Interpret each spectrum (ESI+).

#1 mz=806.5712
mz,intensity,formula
86.0980,3,
124.9990,4,C2H6O4P+
146.9826,11,C4H4O4P+
184.0731,100,
185.0727,5,
621.4826,10,
622.4875,4,
745.4766,5,
746.4868,4,
804.5512,24,
806.5717,35,precursor
What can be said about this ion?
Likely formula C46H80NO8P ([M+H]+, ion C46H81NO8P+). Class: Glycerophospholipids. Retention 7.4 min.

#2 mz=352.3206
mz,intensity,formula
81.0698,15,C6H9+
83.0852,5,C6H11+
95.0844,13,C7H11+
109.0981,7,
111.0808,4,C7H11O+
111.1171,4,C8H15+
121.0996,5,C9H13+
131.0882,4,
135.1114,4,
151.1471,5,C11H19+
163.1447,6,
165.1614,5,C12H21+ (loss of C10H21NO2)
167.1472,6,
195.1743,4,C13H23O+ (loss of C9H19NO)
219.1700,4,
223.1676,4,C14H23O2+ (loss of C8H19N)
307.3004,8,C21H39O+ (loss of CH3NO)
317.2804,13,C22H37O+ (loss of H2O + NH3)
331.3075,8,
335.2939,100,C22H39O2+ (loss of NH3)
336.2999,27,
352.3216,62,precursor
What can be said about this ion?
Best ion formula, uncertain: C22H42NO2+. Retention 5.1 min.

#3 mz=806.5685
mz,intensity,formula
184.0356,4,C4H11NO5P+
184.0717,100,C5H15NO4P+
185.0733,9,
206.8909,3,
214.1533,3,
283.2014,4,
362.2410,4,C18H37NO4P+
370.7182,3,
469.3794,8,C28H54O3P+
470.8264,5,
541.4294,4,
577.3485,3,
608.0205,3,
619.1196,3,
635.5147,4,
644.0046,5,
753.0876,3,
769.8914,4,
772.9491,4,
784.5912,4,
803.5383,9,
806.5663,37,precursor
What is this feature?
Level 3: PC 38:6 | C46H80NO8P | [M+H]+. Retention 5.8 min.

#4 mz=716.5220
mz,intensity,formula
184.0728,16,C5H15NO4P+
263.1530,5,
300.2083,5,
357.1903,6,
359.2166,5,
381.2864,6,
400.7278,5,
404.1948,5,
437.1798,6,
454.3023,6,
463.2507,5,
464.8362,5,
563.3790,8,
575.5010,100,C37H67O4+ (loss of C2H8NO4P)
576.5104,43,C33H71NO4P+ (loss of C6H4O4)
577.5120,19,
580.9391,7,
671.9982,5,
676.3872,5,
712.4977,5,
713.5319,5,
716.5243,14,precursor
Best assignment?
Ion formula C39H75NO8P+; adduct and structure open. Class: Glycerophospholipids. Retention 5.8 min.

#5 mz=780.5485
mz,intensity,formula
146.0749,5,
184.0747,100,C12H10NO+
185.0824,5,
200.0416,6,
226.9492,5,
327.2323,5,C22H31O2+
354.2634,6,C20H36NO4+
379.1008,6,
400.9716,5,
410.9063,5,
442.7466,7,
495.0349,5,
503.2948,5,
534.0856,6,
617.4850,5,
636.5479,8,
637.5223,9,
641.4960,6,
698.5736,5,C44H76NO5+ (loss of H3O3P)
760.5784,6,
776.5797,5,
780.5571,49,precursor
What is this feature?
Lipid: PC 36:5 (C44H78NO8P, [M+H]+). Only the total of carbons and double bonds is known. Retention 5.9 min.

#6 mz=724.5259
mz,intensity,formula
133.0978,5,
159.1162,5,C12H15+
184.0712,12,C5H15NO4P+
203.1789,7,C15H23+
213.1274,6,C15H17O+
330.2838,13,
361.2725,100,C23H37O3+
362.2740,20,
364.2645,42,
365.2906,5,
484.2878,12,
505.1250,5,
583.5160,22,C36H72O3P+ (loss of C5H3NO4)
584.5062,9,
602.9828,11,
651.2566,5,
652.2174,6,
663.4490,8,
685.4355,10,
693.1361,9,
722.6604,5,
724.5287,63,precursor
What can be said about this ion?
Ion formula C41H75NO7P+; adduct and structure open. Class: Glycerophospholipids. Retention 5.8 min.

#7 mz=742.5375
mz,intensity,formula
97.0651,6,C6H9O+
147.1191,4,
164.0053,4,
239.2377,5,C16H31O+
246.1709,6,C12H24NO4+
279.2680,4,C19H35O+
288.8273,5,
299.0778,5,
306.2793,9,C20H36NO+
313.2647,4,
319.2698,7,
347.7819,5,
429.3782,4,
533.4143,5,
575.1165,5,
599.5029,21,C39H67O4+ (loss of C2H10NO4P)
601.5185,100,C39H69O4+ (loss of C2H8NO4P)
602.5212,47,
603.5255,7,
703.4656,13,
740.6577,4,
742.5468,18,
What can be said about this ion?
Lipid: PE 36:3 (C41H76NO8P, [M+H]+). Only the total of carbons and double bonds is known. Retention 5.9 min.

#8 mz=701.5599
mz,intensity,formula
184.0734,100,
312.1195,4,
325.9912,4,
343.1367,3,
345.2502,3,
351.9429,3,
353.2690,6,
361.2266,3,
362.2457,3,
369.1610,3,
374.3021,15,C24H40NO2+
427.2410,4,
535.2704,4,
543.4097,4,
558.5004,4,
568.7421,3,
605.0328,5,
644.0085,4,
645.0251,4,
668.9285,4,
699.5324,3,
701.5615,38,precursor
Identity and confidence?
[M+H]+ of SM 34:2;O2, C39H77N2O6P (rule-based lipid annotation). Only the total of carbons and double bonds is known. Retention 5.2 min.

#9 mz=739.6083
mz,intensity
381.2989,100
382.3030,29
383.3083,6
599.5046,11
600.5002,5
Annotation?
Ion formula C42H84NaO8+; adduct and structure open. Retention 5.6 min.

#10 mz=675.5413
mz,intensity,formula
184.0704,100,
257.1887,13,C18H25O+
262.8971,7,
281.0714,5,
305.1465,6,
343.9080,9,
349.7922,6,
406.3384,9,
414.7982,8,
426.2078,6,
448.2339,7,
472.3939,7,
517.0862,8,
528.7256,12,
555.3665,8,
566.0175,7,
568.7805,7,
592.6478,6,
616.1927,8,
621.9657,6,
633.2556,11,
639.4647,8,
What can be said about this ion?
[M+H]+ of SM 32:1;O2, C37H75N2O6P (rule-based lipid annotation). Only the total of carbons and double bonds is known. Retention 5.0 min.

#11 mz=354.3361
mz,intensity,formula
81.0718,22,
83.0852,55,C6H11+
95.0852,20,C7H11+
97.1016,40,C7H13+
99.0622,15,
109.0989,24,
111.1169,41,C8H15+
125.1308,16,C9H17+
135.1165,28,C10H15+
139.1146,16,
165.1591,16,
171.1397,17,
175.1479,34,C13H19+ (loss of C9H25NO2)
195.1716,21,C13H23O+ (loss of C9H21NO)
212.2034,25,
228.1996,28,
319.3005,100,C22H39O+ (loss of H2O + NH3)
320.3004,18,
331.3014,56,
336.3246,66,C22H42NO+ (loss of H2O)
337.3069,22,C22H41O2+ (loss of NH3)
354.3383,86,precursor
Identity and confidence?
Ion formula C22H44NO2+; adduct and structure open. Retention 5.3 min.

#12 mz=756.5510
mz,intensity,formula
96.9212,8,
184.0708,100,C5H15NO4P+
254.8157,10,
294.2542,12,
310.9578,10,
342.7560,14,
363.8754,10,
386.9868,9,
417.2760,8,C22H42O5P+
426.7478,9,
462.7852,8,
506.7617,11,
518.8269,8,
519.4791,9,C34H63O3+
560.5179,11,
598.6708,9,
613.5471,8,
619.5200,10,C39H72O3P+ (loss of C3H7NO5)
711.3845,9,
753.5501,15,
754.5397,13,
756.5530,32,precursor
Annotation?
Level 3: PC 34:3 | C42H78NO8P | [M+H]+. Sum composition; the individual chains are not resolved. Retention 6.1 min.

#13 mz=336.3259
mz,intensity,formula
85.0622,9,
86.0615,16,
95.0840,17,C7H11+
97.1022,18,C7H13+
109.0987,9,
111.1163,15,C8H15+
112.0728,13,
121.1012,15,C9H13+
123.1162,10,C9H15+
133.0998,9,C10H13+
137.0968,12,C9H13O+ (loss of C13H29N)
137.1292,10,
151.1490,24,C11H19+ (loss of C11H23NO)
173.1139,10,
189.0039,22,
193.1929,18,C14H25+ (loss of C8H17NO)
198.1853,13,C12H24NO+ (loss of C10H18)
219.2075,9,C16H27+ (loss of C6H15NO)
235.2421,10,C17H31+ (loss of C5H11NO)
301.2875,33,C22H37+ (loss of H2O + NH3)
319.2993,55,C22H39O+ (loss of NH3)
336.3277,100,precursor
Best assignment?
Best ion formula, uncertain: C22H42NO+. Retention 5.3 min.

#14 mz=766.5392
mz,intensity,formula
109.1012,7,C8H13+
160.9591,9,
203.0168,8,
222.1826,10,C14H24NO+
247.2452,9,
321.2819,10,
339.2910,17,
340.2913,9,
407.3285,15,
436.9010,8,
439.1854,9,C22H32O7P+
441.3026,7,C28H41O4+
459.0856,9,
504.2971,9,
623.5166,18,
625.5156,100,C41H69O4+ (loss of C2H8NO4P)
626.5214,43,
719.4008,8,
731.5145,8,
764.5089,9,
764.5562,12,
766.5345,14,precursor
Annotation?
Ion formula C43H77NO8P+; adduct and structure open. Class: Glycerophospholipids. Retention 5.5 min.

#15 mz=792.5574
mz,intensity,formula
108.0882,10,
190.9061,12,
240.0009,9,
250.2507,9,C17H32N+
339.8190,9,
352.8133,10,
371.0913,9,
386.2744,9,
386.8423,10,
480.3254,10,
527.2937,11,
559.5378,10,
619.3123,9,
623.7053,11,
625.4445,12,
651.5372,100,C43H71O4+ (loss of C2H8NO4P)
652.5367,37,C39H75NO4P+ (loss of C6H4O4)
653.5286,12,
724.5456,11,
788.6122,10,
790.5261,13,
792.5510,46,precursor
What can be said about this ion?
Lipid: PE 40:6 (C45H78NO8P, [M+H]+). Retention 6.2 min.

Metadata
Organism or sample type: Homo sapiens
Acquired on: maXis
Title: DrugMetabolism
